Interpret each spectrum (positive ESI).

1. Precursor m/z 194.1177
<peak mz="194.118" i="100"/> <C11H16NO2+ precursor>; <peak mz="177.091" i="5"/> <C11H13O2+ (NH3 lost)>; <peak mz="176.107" i="28"/> <C11H14NO+ (H2O lost)>; <peak mz="176.070" i="8"/>; <peak mz="176.034" i="11"/>; <peak mz="166.086" i="10"/> <C9H12NO2+ (C2H4 lost)>; <peak mz="162.055" i="6"/>; <peak mz="149.071" i="4"/>; <peak mz="148.112" i="29"/> <C10H14N+ (CH2O2 lost)>; <peak mz="135.044" i="8"/> <C8H7O2+ (C3H9N lost)>
Identity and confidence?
C11H16NO2+; most likely C11H15NO2 as [M+H]+. No structure assigned. RT = 124 s

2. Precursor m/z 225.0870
<peak mz="208.061" i="12"/> <C10H10NO4+ (NH3 lost)>; <peak mz="207.114" i="19"/>; <peak mz="207.077" i="100"/> <C10H11N2O3+ (H2O lost)>; <peak mz="175.087" i="12"/>; <peak mz="164.071" i="31"/> <C9H10NO2+ (CH3NO2 lost)>; <peak mz="162.055" i="49"/> <C9H8NO2+ (CH5NO2 lost)>; <peak mz="150.055" i="13"/> <C8H8NO2+ (C2H5NO2 lost)>; <peak mz="145.052" i="76"/> <C9H7NO+•>; <peak mz="133.076" i="25"/> <C8H9N2+ (C2H4O4 lost)>; <peak mz="116.050" i="43"/> <C8H6N+ (C2H7NO4 lost)>
What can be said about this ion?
C10H13N2O4+; most likely C10H12N2O4 as [M+H]+. No structure assigned. RT = 125 s

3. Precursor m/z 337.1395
<peak mz="337.139" i="100"/> <C16H21N2O6+ precursor>; <peak mz="319.129" i="71"/> <C16H19N2O5+ (H2O lost)>; <peak mz="319.094" i="5"/>; <peak mz="301.118" i="17"/> <C16H17N2O4+ (2 H2O lost)>; <peak mz="291.133" i="3"/> <C15H19N2O4+ (CH2O2 lost)>; <peak mz="275.139" i="3"/>; <peak mz="273.123" i="4"/>; <peak mz="260.116" i="5"/>; <peak mz="242.105" i="4"/>; <peak mz="138.055" i="2"/>
What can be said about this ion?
C16H21N2O6+; most likely C16H20N2O6 as [M+H]+. No structure assigned. RT = 127 s

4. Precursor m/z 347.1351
<peak mz="329.181" i="3"/>; <peak mz="329.124" i="37"/> <C16H17N4O4+ (H2O lost)>; <peak mz="286.119" i="54"/> <C15H16N3O3+ (CH3NO2 lost)>; <peak mz="269.092" i="100"/> <C15H13N2O3+ (CH6N2O2 lost)>; <peak mz="241.097" i="9"/> <C14H13N2O2+ (C2H6N2O3 lost)>; <peak mz="234.124" i="9"/> <C12H16N3O2+ (C4H3NO3 lost)>; <peak mz="227.082" i="8"/> <C13H11N2O2+ (C3H8N2O3 lost)>; <peak mz="213.103" i="3"/>; <peak mz="208.133" i="13"/>; <peak mz="162.128" i="6"/> <C11H16N+ (C5H3N3O5 lost)>
Best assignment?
C16H19N4O5+; most likely C16H18N4O5 as [M+H]+. No structure assigned. RT = 128 s

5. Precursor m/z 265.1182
<peak mz="265.119" i="100"/> <C13H17N2O4+ precursor>; <peak mz="247.145" i="7"/>; <peak mz="247.108" i="46"/> <C13H15N2O3+ (H2O lost)>; <peak mz="247.074" i="5"/>; <peak mz="229.098" i="8"/> <C13H13N2O2+ (2 H2O lost)>; <peak mz="221.128" i="18"/> <C12H17N2O2+ (CO2 lost)>; <peak mz="219.114" i="9"/>; <peak mz="203.118" i="7"/> <C12H15N2O+ (CH2O3 lost)>; <peak mz="201.103" i="9"/> <C12H13N2O+ (CH2O2 + H2O lost)>; <peak mz="133.076" i="8"/> <C8H9N2+ (C5H8O4 lost)>
What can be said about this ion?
Composition C13H17N2O4+; not identified further. RT = 133 s

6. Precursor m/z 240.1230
<peak mz="240.122" i="65"/> <C12H18NO4+ precursor>; <peak mz="222.112" i="16"/> <C12H16NO3+ (H2O lost)>; <peak mz="194.118" i="100"/> <C11H16NO2+ (CH2O2 lost)>; <peak mz="176.107" i="16"/> <C11H14NO+ (CH2O2 + H2O lost)>; <peak mz="154.086" i="96"/> <C8H12NO2+ (C4H6O2 lost)>; <peak mz="134.089" i="37"/>; <peak mz="133.086" i="28"/>; <peak mz="90.064" i="57"/>; <peak mz="89.060" i="90"/> <C4H9O2+ (C8H9NO2 lost)>; <peak mz="81.034" i="13"/> <C5H5O+ (C7H13NO3 lost)>
What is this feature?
C12H18NO4+; most likely C12H17NO4 as [M+H]+. No structure assigned. RT = 134 s

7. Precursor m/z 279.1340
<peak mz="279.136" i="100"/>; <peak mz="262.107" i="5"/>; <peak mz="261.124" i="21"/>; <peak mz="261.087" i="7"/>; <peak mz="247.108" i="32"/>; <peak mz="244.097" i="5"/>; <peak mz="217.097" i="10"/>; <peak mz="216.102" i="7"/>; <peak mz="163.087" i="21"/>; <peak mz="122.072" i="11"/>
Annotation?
No annotation. RT = 134 s

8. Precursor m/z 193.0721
<peak mz="193.072" i="100"/> <C8H9N4O2+ precursor>; <peak mz="175.050" i="1"/>; <peak mz="168.077" i="1"/>; <peak mz="166.061" i="15"/> <C7H8N3O2+ (HCN lost)>; <peak mz="147.081" i="1"/>; <peak mz="140.082" i="6"/>; <peak mz="124.087" i="1"/>; <peak mz="122.071" i="2"/> <C6H8N3+ (C2HNO2 lost)>; <peak mz="81.045" i="2"/> <C4H5N2+ (C4H4N2O2 lost)>; <peak mz="79.030" i="1"/> <C4H3N2+ (C4H6N2O2 lost)>
Identity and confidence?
Composition C8H9N4O2+; not identified further. RT = 135 s.
Possible structures for C8H8N4O2 [M+H]+ (probability): 6,7-dimethyl-1H-pteridine-2,4-dione, Cc1nc2[nH]c(=O)[nH]c(=O)c2nc1C: 23%; 7,8-dimethylpteridine-2,4-dione, Cc1cnc2c(=O)[nH]c(=O)nc-2n1C: 16%; 1,6-dimethylpteridine-2,4-dione, Cc1cnc2c(n1)c(=O)[nH]c(=O)n2C: 3%; Cc1cn(C)c2nc(=O)[nH]c(=O)c-2n1 (in silico): 3%; something else: 55%

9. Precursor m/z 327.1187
<peak mz="327.115" i="22"/>; <peak mz="309.150" i="18"/>; <peak mz="309.108" i="22"/> <C14H17N2O6+ (H2O lost)>; <peak mz="265.118" i="64"/> <C13H17N2O4+ (CH2O3 lost)>; <peak mz="247.108" i="51"/> <C13H15N2O3+ (CH4O4 lost)>; <peak mz="220.097" i="45"/> <C12H14NO3+ (C2H5NO4 lost)>; <peak mz="205.098" i="25"/> <C11H13N2O2+ (C3H6O5 lost)>; <peak mz="202.086" i="13"/> <C12H12NO2+ (C2H7NO5 lost)>; <peak mz="164.071" i="100"/> <C9H10NO2+ (C5H9NO5 lost)>; <peak mz="136.076" i="29"/> <C8H10NO+ (C6H9NO6 lost)>
Identity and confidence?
Composition C14H19N2O7+; not identified further. Class: Carboxylic acids and derivatives. RT = 139 s

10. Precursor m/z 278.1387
<peak mz="278.139" i="100"/> <C15H20NO4+ precursor>; <peak mz="260.129" i="12"/> <C15H18NO3+ (H2O lost)>; <peak mz="242.118" i="5"/> <C15H16NO2+ (2 H2O lost)>; <peak mz="232.134" i="7"/> <C14H18NO2+ (CH2O2 lost)>; <peak mz="218.117" i="3"/> <C13H16NO2+ (C2H4O2 lost)>; <peak mz="215.107" i="3"/> <C14H15O2+ (CH5NO2 lost)>; <peak mz="214.123" i="6"/> <C14H16NO+ (CH2O2 + H2O lost)>; <peak mz="193.013" i="3"/>; <peak mz="158.081" i="3"/> <C7H12NO3+ (C8H8O lost)>; <peak mz="81.071" i="3"/> <C6H9+ (C9H11NO4 lost)>
Best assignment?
C15H20NO4+; most likely C15H19NO4 as [M+H]+. No structure assigned. RT = 141 s.
Possible structures for C15H19NO4 [M+H]+ (probability): Pinthunamide, CC(=CC(=O)CC12C(=O)OC3(C)CCC1CC32)C(N)=O: 20%; Hirsutuminoid C, CC1(C(=O)O)CC2CC3C(=O)C(N)=C(C=O)C3(C)C2C1: 8%; something else: 72%

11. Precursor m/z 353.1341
<peak mz="353.134" i="100"/> <C16H21N2O7+ precursor>; <peak mz="336.108" i="25"/> <C16H18NO7+ (NH3 lost)>; <peak mz="335.123" i="36"/> <C16H19N2O6+ (H2O lost)>; <peak mz="318.097" i="15"/> <C16H16NO6+ (H2O + NH3 lost)>; <peak mz="317.113" i="14"/> <C16H17N2O5+ (2 H2O lost)>; <peak mz="300.087" i="19"/> <C16H14NO5+ (2 H2O + NH3 lost)>; <peak mz="275.103" i="13"/> <C14H15N2O4+ (C2H6O3 lost)>; <peak mz="235.084" i="24"/> <C12H13NO4+•>; <peak mz="234.100" i="22"/> <C12H14N2O3+•>; <peak mz="234.076" i="12"/> <C12H12NO4+ (C4H9NO3 lost)>
Annotation?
Composition C16H21N2O7+; not identified further. RT = 145 s

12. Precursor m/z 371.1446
<peak mz="371.145" i="100"/> <C16H23N2O8+ precursor>; <peak mz="353.135" i="65"/> <C16H21N2O7+ (H2O lost)>; <peak mz="335.123" i="80"/> <C16H19N2O6+ (2 H2O lost)>; <peak mz="317.112" i="28"/>; <peak mz="305.113" i="34"/> <C15H17N2O5+ (CH6O3 lost)>; <peak mz="289.118" i="36"/> <C15H17N2O4+ (CH6O4 lost)>; <peak mz="287.103" i="38"/> <C15H15N2O4+ (CH8O4 lost)>; <peak mz="234.099" i="36"/> <C12H14N2O3+•>; <peak mz="233.092" i="85"/> <C12H13N2O3+ (C4H10O5 lost)>; <peak mz="217.098" i="68"/> <C12H13N2O2+ (C4H10O6 lost)>
Annotation?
Ion formula probably C16H23N2O8+. RT = 145 s

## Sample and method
Study organism: Bacillariophyta
Acquired on: Q Exactive
Preparation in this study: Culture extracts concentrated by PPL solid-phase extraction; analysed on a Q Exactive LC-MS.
Extract: PPL solid-phase extraction
Title: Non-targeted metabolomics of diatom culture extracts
